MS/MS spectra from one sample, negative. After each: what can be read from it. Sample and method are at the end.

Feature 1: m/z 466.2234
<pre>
175.0274 / 89
176.0352 / 92 C9H6NO3-
177.0921 / 164 C11H13O2-
190.0510 / 130 C10H8NO3-
202.0511 / 125 C11H8NO3-
202.0788 / 119
220.0616 / 1000 C11H10NO4-
397.1533 / 411 C22H23NO6-•
</pre>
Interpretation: Best ion formula, uncertain: C27H32NO6-.

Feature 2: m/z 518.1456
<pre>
61.9884 / 76
123.0452 / 66 C7H7O2-
137.0243 / 21 C7H5O3-
139.0400 / 87 C7H7O3-
202.0788 / 57
256.0614 / 74 C14H10NO4-
257.0702 / 32 C14H11NO4-•
258.0771 / 54 C14H12NO4-
272.0563 / 24 C14H10NO5-
380.1144 / 31 C21H18NO6-
394.0928 / 51 C21H16NO7-
395.0999 / 28 C21H17NO7-•
518.1456 / 1000 C28H24NO9- precursor
</pre>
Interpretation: The ion is best explained as C28H24NO9-.

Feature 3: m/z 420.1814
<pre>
175.0275 / 740 C9H5NO3-•
176.0353 / 287 C9H6NO3-
202.0788 / 85
351.1111 / 1000 C20H17NO5-•
420.1816 / 461 C25H26NO5- precursor
</pre>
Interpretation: C25H26NO5-; most likely C25H27NO5 as [M-H]-. No structure assigned.

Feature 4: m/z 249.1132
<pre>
148.0529 / 24
163.1129 / 31 C11H15O-
202.0788 / 69
205.1235 / 563 C13H17O2-
249.1135 / 1000 C14H17O4- precursor
</pre>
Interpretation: C14H17O4-; most likely C14H18O4 as [M-H]-. No structure assigned.
Ranked candidates for C14H18O4 [M-H]-: 2-[(E)-hept-1-enyl]-4,6-dihydroxybenzoic acid, CCCCCC=Cc1cc(O)cc(O)c1C(=O)O, p=7% | Penicisimpin B, CCCCCC1Cc2cc(O)cc(O)c2C(=O)O1, p=3% | not listed, p=90%

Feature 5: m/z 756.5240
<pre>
270.2186 / 42 C14H28N3O2-
297.2181 / 43 C16H29N2O3-
366.2508 / 83 C18H32N5O3-
384.2614 / 344 C18H34N5O4-
414.2718 / 87
682.4875 / 213 C34H64N7O7-
712.4981 / 1000 C35H66N7O8-
713.4996 / 71
756.5240 / 697 C37H70N7O9- precursor
</pre>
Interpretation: Composition C37H70N7O9-; not identified further.

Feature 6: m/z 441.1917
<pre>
117.0194 / 32 C4H5O4-
202.0788 / 44
282.1623 / 36 C19H22O2-•
297.1860 / 58 C20H25O2-
341.1755 / 100 C21H25O4-
353.2122 / 97 C23H29O3-
441.1921 / 1000 C25H29O7- precursor
</pre>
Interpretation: C25H29O7-; most likely C25H30O7 as [M-H]-. No structure assigned.

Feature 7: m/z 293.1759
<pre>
71.0139 / 75 C3H3O2-
202.0788 / 50
220.1469 / 285 C14H20O2-•
221.1548 / 841 C14H21O2-
236.1056 / 1000 C13H16O4-•
293.1759 / 619 C17H25O4- precursor
</pre>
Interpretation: Composition C17H25O4-; not identified further.

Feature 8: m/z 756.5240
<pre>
235.1818 / 43 C14H23N2O-
270.2188 / 50 C14H28N3O2-
297.2186 / 44 C16H29N2O3-
366.2509 / 89 C18H32N5O3-
384.2616 / 364 C18H34N5O4-
414.2719 / 101
682.4877 / 226 C34H64N7O7-
712.4984 / 1000 C35H66N7O8-
713.5005 / 77
756.5245 / 705 C37H70N7O9- precursor
</pre>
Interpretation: Composition C37H70N7O9-; not identified further.

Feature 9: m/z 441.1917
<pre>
117.0194 / 36 C4H5O4-
202.0788 / 65
282.1621 / 34 C19H22O2-•
297.1861 / 54 C20H25O2-
341.1758 / 92 C21H25O4-
353.2122 / 91 C23H29O3-
441.1919 / 1000 C25H29O7- precursor
</pre>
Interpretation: C25H29O7-; most likely C25H30O7 as [M-H]-. No structure assigned.

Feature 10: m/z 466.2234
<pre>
175.0272 / 47
176.0349 / 64 C9H6NO3-
177.0921 / 125 C11H13O2-
190.0508 / 97 C10H8NO3-
202.0512 / 87 C11H8NO3-
202.0788 / 141
219.0537 / 45
220.0616 / 1000 C11H10NO4-
397.1529 / 469 C22H23NO6-•
</pre>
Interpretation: Best ion formula, uncertain: C27H32NO6-.

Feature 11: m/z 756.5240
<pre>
235.1816 / 48 C14H23N2O-
270.2188 / 49 C14H28N3O2-
297.2185 / 51 C16H29N2O3-
366.2508 / 106 C18H32N5O3-
384.2615 / 394 C18H34N5O4-
414.2722 / 88 C19H36N5O5-
682.4877 / 211 C34H64N7O7-
712.4984 / 1000 C35H66N7O8-
713.4998 / 58
756.5244 / 701 C37H70N7O9- precursor
</pre>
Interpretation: Composition C37H70N7O9-; not identified further.

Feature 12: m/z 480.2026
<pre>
175.0764 / 577 C11H11O2-
189.0430 / 129 C10H7NO3-•
190.0509 / 439 C10H8NO3-
191.0581 / 242 C10H9NO3-•
202.0788 / 167
352.1187 / 110 C20H18NO5-
367.1423 / 1000 C21H21NO5-•
411.1321 / 908 C22H21NO7-•
480.2028 / 646 C27H30NO7- precursor
</pre>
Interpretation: C27H30NO7-; most likely C27H31NO7 as [M-H]-. No structure assigned.
